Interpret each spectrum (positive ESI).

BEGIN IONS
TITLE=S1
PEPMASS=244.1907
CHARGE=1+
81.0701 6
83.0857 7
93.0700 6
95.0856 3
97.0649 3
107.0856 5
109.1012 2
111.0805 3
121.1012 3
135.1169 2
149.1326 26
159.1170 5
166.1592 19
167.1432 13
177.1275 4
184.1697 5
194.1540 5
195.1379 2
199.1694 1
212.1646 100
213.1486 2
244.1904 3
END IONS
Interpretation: Fragments: 212.1646 C12H22NO2+, 167.1432 C11H19O+, 166.1592 C11H20N+, 149.1326 C11H17+, 93.0700 C7H9+, 83.0857 C6H11+. Likely formula C13H25NO3 ([M+H]+, ion C13H26NO3+). Likely class: Fatty Acyls. RT 8.3 min.

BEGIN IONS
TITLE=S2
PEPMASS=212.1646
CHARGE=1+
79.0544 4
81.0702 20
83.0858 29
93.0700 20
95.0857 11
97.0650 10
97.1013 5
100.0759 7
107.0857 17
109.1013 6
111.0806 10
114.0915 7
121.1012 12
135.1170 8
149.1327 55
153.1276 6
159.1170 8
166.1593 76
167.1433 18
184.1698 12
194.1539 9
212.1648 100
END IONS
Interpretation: Peaks explained: 166.1593 C11H20N+, 149.1327 C11H17+, 83.0858 C6H11+. Ion formula C12H22NO2+; adduct and structure open. RT 8.3 min.

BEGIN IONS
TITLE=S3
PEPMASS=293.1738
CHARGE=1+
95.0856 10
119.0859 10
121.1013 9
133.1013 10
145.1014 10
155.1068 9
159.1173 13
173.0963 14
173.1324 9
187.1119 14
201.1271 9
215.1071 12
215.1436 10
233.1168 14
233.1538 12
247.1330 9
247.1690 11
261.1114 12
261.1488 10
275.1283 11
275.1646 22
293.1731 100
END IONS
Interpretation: Fragments: 275.1646 C17H23O3+, 233.1168 C14H17O3+, 187.1119 C13H15O+, 173.0963 C12H13O+. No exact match. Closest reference: parthenolide, C=C1C(=O)OC2C1CCC(C)=CCCC1(C)OC21 ([M+H]+ 249.1485), shifted by +44.0262 (+C2H4O). So [M+H]+ of C17H24O4. Treat the relationship as a lead only. RT 8.4 min.

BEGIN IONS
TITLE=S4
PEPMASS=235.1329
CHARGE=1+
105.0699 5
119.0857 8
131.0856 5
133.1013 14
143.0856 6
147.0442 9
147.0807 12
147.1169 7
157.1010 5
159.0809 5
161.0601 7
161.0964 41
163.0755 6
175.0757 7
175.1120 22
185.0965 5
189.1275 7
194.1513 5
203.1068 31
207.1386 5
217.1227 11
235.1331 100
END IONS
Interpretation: Peaks explained: 203.1068 C13H15O2+, 175.1120 C12H15O+, 161.0964 C11H13O+, 133.1013 C10H13+. Ion formula C14H19O3+; adduct and structure open. RT 8.4 min.

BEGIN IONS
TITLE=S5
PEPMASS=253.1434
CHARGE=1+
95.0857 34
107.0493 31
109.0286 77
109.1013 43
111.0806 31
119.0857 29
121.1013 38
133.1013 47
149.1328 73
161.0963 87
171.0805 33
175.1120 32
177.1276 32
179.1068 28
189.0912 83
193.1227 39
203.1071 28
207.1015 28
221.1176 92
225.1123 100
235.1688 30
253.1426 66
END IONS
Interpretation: Fragments: 225.1123 C12H17O4+, 221.1176 C13H17O3+. Ion formula C14H21O4+; adduct and structure open. RT 8.4 min.

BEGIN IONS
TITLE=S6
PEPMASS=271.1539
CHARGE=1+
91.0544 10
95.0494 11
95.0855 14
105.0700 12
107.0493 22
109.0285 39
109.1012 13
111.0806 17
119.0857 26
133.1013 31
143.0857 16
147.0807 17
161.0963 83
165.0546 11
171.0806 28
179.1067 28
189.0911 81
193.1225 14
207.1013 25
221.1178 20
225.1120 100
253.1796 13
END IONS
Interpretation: Assigned ions: 225.1120 C12H17O4+, 189.0911 C12H13O2+, 161.0963 C11H13O+, 109.0285 C6H5O2+. Likely formula C14H22O5 ([M+H]+, ion C14H23O5+). RT 8.4 min.

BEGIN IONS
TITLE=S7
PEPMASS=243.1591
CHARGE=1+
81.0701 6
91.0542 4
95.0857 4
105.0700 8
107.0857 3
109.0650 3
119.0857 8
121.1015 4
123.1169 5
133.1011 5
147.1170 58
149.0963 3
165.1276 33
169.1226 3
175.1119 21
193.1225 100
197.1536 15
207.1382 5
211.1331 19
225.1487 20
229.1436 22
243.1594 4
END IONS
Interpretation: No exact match. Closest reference: Methyl jasmonate, CCC=CCC1C(=O)CCC1CC(=O)OC ([M+H]+ 225.1485), shifted by +18.0106 (+H2O). Ion formula C13H23O4+. The link is tentative. RT 8.4 min.

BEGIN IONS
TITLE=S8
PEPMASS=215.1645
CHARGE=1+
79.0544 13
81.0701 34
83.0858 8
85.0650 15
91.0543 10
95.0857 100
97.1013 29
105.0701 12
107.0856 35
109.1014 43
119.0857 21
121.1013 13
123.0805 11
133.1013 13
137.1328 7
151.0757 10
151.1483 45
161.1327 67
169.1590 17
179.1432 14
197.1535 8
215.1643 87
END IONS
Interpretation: Level 3: related to the [M+H]+ ion of 3-Hydroxydecanoic acid, CCCCCCCC(O)CC(=O)O, with +C2H2 (+26.0157 Da). Likely C12H22O3, observed as [M+H]+. Suggests C2H2 more (two carbons and a double bond). Treat the relationship as a lead only. RT 8.4 min.

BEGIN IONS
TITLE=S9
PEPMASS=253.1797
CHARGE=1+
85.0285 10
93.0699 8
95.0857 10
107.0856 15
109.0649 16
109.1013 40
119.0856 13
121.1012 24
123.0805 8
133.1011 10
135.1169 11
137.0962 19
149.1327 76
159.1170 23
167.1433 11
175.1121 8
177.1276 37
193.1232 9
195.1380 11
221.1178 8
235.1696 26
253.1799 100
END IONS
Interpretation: Fragments: 149.1327 C11H17+, 109.1013 C8H13+. Likely formula C15H24O3 ([M+H]+, ion C15H25O3+). RT 8.5 min.

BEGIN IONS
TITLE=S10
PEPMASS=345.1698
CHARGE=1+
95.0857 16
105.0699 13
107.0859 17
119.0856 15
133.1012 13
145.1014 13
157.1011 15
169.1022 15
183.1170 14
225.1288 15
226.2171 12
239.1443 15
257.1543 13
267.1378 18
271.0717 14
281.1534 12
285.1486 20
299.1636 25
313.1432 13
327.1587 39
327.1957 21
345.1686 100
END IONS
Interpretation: Fragment formulas: 327.1587 C20H23O4+, 299.1636 C19H23O3+, 285.1486 C18H21O3+. Ion formula C20H25O5+; adduct and structure open. RT 8.5 min.

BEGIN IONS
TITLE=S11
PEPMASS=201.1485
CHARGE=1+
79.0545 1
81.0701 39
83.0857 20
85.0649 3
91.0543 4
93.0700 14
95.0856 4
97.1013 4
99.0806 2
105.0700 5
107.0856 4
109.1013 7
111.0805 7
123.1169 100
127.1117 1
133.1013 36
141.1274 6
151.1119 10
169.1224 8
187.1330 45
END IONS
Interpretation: Assigned ions: 187.1330 C10H19O3+, 133.1013 C10H13+, 123.1169 C9H15+, 93.0700 C7H9+, 83.0857 C6H11+, 81.0701 C6H9+. Ion formula C11H21O3+; adduct and structure open. RT 8.5 min.

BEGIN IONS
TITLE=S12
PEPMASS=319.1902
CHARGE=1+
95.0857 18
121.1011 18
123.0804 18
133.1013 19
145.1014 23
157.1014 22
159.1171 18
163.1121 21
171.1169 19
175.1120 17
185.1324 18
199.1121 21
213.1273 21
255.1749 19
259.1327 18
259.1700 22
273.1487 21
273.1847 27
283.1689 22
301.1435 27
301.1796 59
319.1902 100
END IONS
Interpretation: Fragments: 301.1796 C19H25O3+, 273.1847 C18H25O2+, 145.1014 C11H13+. Ion formula C19H27O4+; adduct and structure open. RT 8.5 min.

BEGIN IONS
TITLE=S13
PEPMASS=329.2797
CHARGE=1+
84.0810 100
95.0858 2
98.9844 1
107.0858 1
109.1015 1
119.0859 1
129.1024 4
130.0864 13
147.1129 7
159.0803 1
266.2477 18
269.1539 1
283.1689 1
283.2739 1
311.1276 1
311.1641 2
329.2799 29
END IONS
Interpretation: Fragment formulas: 266.2477 C17H32NO+, 130.0864 C6H12NO2+, 84.0810 C5H10N+. Lauroyl Lysine, C18H36N2O3, [M+H]+, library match (level 2). SMILES CCCCCCCCCCCC(=O)NCCCCC(N)C(=O)O Chain isomers are possible. (Organic acids and derivatives > Carboxylic acids and derivatives). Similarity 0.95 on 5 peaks. RT 8.5 min.

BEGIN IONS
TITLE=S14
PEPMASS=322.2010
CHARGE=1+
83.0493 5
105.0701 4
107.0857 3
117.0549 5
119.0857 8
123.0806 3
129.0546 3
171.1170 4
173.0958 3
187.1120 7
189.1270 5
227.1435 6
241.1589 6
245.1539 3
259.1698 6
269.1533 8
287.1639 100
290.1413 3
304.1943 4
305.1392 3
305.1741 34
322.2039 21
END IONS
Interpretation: Peaks explained: 305.1741 C18H25O4+, 287.1639 C18H23O3+, 269.1533 C18H21O2+, 227.1435 C16H19O+, 187.1120 C13H15O+, 119.0857 C9H11+. Likely formula C18H24O4 ([M+NH4]+, ion C18H28NO4+). RT 8.5 min.
Candidates for C18H24O4 [M+NH4]+, with the chance of each: CC1=CC(=O)C(C)(CCC(=O)O)C2C3CC4CC12CC4(C)O3, p=0.14 | CC(C=CC1(O)C(C)=C(C2CC2)C(=O)CC1(C)C)=CC(=O)O, p=0.13 | C=CCC1=C(C)C(O)(C=CC(C)=CC(=O)O)C(C)(C)CC1=O, p=0.06 | CC12CCC34CC3(CC(=O)O)C(=O)CCC4C1(C)CCC2=O, p=0.06 | other, p=0.61

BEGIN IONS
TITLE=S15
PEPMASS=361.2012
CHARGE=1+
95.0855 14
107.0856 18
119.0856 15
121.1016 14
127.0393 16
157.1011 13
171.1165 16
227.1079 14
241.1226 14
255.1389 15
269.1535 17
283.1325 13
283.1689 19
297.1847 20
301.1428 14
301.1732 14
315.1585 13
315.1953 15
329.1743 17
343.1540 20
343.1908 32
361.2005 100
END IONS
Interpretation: Main product ions: 343.1908 C21H27O4+, 297.1847 C20H25O2+, 283.1689 C19H23O2+. Ion formula C21H29O5+; adduct and structure open. RT 8.5 min.

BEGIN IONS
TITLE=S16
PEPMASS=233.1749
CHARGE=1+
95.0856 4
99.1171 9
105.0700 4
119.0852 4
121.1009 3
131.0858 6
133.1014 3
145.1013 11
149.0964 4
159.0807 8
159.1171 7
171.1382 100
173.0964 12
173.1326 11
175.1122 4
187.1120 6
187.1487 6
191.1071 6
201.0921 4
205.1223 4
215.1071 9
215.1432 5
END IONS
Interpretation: Fragments: 171.1382 C10H19O2+, 145.1013 C11H13+, 131.0858 C10H11+, 105.0700 C8H9+, 99.1171 C7H15+. Likely formula C12H24O4 ([M+H]+, ion C12H25O4+). RT 8.6 min.

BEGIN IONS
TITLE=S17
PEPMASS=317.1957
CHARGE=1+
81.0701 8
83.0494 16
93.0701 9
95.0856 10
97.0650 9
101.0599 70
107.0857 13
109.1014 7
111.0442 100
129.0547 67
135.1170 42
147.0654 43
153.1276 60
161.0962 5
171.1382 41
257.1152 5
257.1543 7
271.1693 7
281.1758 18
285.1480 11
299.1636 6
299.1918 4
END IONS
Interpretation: Main product ions: 153.1276 C10H17O+, 129.0547 C6H9O3+, 111.0442 C6H7O2+, 101.0599 C5H9O2+. Likely formula C16H28O6 ([M+H]+, ion C16H29O6+). RT 8.6 min.

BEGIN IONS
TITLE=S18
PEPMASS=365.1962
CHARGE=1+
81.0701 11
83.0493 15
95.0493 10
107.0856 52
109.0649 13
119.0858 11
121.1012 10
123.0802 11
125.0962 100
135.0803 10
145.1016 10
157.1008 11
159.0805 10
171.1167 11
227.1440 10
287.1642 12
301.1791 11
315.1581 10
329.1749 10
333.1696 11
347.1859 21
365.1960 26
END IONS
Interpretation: Main product ions: 347.1859 C20H27O5+, 287.1642 C18H23O3+, 125.0962 C8H13O+, 109.0649 C7H9O+, 107.0856 C8H11+, 83.0493 C5H7O+. Likely formula C20H28O6 ([M+H]+, ion C20H29O6+). RT 8.6 min.

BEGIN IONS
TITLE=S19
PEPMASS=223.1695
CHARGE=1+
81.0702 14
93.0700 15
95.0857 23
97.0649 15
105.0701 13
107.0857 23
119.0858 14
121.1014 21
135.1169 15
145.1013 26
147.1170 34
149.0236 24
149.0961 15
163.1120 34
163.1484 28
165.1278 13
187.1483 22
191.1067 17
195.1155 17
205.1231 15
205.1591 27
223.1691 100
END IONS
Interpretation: Ion formula C14H23O2+; adduct and structure open. RT 8.6 min.

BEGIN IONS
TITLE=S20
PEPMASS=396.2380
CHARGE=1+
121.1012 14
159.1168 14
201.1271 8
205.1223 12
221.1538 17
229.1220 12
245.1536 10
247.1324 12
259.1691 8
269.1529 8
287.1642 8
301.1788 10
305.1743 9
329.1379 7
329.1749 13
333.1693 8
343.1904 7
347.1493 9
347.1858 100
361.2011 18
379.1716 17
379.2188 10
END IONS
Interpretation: Main product ions: 361.2011 C21H29O5+, 347.1858 C20H27O5+, 221.1538 C14H21O2+. Likely formula C21H30O6 ([M+NH4]+, ion C21H34NO6+). RT 8.6 min.

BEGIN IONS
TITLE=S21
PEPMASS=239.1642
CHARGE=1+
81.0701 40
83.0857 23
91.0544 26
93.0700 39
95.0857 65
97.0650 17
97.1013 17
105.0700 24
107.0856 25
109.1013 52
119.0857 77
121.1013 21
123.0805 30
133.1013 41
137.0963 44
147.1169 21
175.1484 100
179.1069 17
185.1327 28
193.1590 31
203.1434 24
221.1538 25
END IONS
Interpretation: Peaks explained: 175.1484 C13H19+, 119.0857 C9H11+. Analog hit: Brassylic acid | O=C(O)CCCCCCCCCCCC(=O)O | [M+H-H2O]+ | delta +12.0000 | +C. That gives C14H23O3+. Treat the relationship as a lead only. RT 8.7 min.

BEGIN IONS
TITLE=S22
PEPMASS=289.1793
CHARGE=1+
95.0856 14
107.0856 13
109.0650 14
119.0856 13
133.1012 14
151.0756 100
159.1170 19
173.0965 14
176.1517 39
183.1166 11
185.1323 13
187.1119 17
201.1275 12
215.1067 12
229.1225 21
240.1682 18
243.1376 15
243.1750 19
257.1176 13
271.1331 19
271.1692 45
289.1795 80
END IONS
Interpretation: Fragment formulas: 271.1692 C18H23O2+, 243.1750 C17H23O+, 229.1225 C15H17O2+, 187.1119 C13H15O+, 159.1170 C12H15+, 151.0756 C9H11O2+. Ion formula C18H25O3+; adduct and structure open. RT 8.7 min.

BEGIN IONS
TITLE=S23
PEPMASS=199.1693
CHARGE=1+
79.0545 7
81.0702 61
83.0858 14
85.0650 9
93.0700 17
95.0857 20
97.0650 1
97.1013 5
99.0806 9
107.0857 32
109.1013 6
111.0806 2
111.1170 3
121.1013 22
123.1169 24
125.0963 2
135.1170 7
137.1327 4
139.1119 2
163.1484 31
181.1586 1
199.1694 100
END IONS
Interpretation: Assigned ions: 107.0857 C8H11+, 81.0702 C6H9+. Ion formula C12H23O2+; adduct and structure open. RT 8.7 min.

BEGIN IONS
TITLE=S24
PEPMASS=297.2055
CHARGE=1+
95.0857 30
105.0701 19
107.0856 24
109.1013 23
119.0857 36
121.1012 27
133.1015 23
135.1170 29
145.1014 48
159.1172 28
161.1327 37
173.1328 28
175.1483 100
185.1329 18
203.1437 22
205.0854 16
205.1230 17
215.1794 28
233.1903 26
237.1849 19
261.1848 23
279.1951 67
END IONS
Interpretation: Ion formula C17H29O4+; adduct and structure open. RT 8.7 min.

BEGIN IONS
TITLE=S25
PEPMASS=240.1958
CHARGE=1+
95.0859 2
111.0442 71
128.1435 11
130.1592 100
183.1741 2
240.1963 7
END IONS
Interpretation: Fragment formulas: 130.1592 C8H20N+, 111.0442 C6H7O2+. Likely formula C14H25NO2 ([M+H]+, ion C14H26NO2+). RT 8.7 min.
Candidates for C14H25NO2 [M+H]+, with the chance of each: [5-[(octylamino)methyl]furan-2-yl]methanol, CCCCCCCCNCc1ccc(CO)o1, p=0.45 | [5-[(dibutylamino)methyl]furan-2-yl]methanol, CCCCN(CCCC)Cc1ccc(CO)o1, p=0.24 | [5-[[bis(2-methylpropyl)amino]methyl]furan-2-yl]methanol, CC(C)CN(Cc1ccc(CO)o1)CC(C)C, p=0.04 | other, p=0.27

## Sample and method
Source given for the study: environmental samples
Instrument: Q-Exactive
Preparation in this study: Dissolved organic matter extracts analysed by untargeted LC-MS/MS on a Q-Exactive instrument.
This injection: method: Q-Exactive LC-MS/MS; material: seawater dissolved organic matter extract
Dataset: DOM Scripps Pier - 02162016
Keywords: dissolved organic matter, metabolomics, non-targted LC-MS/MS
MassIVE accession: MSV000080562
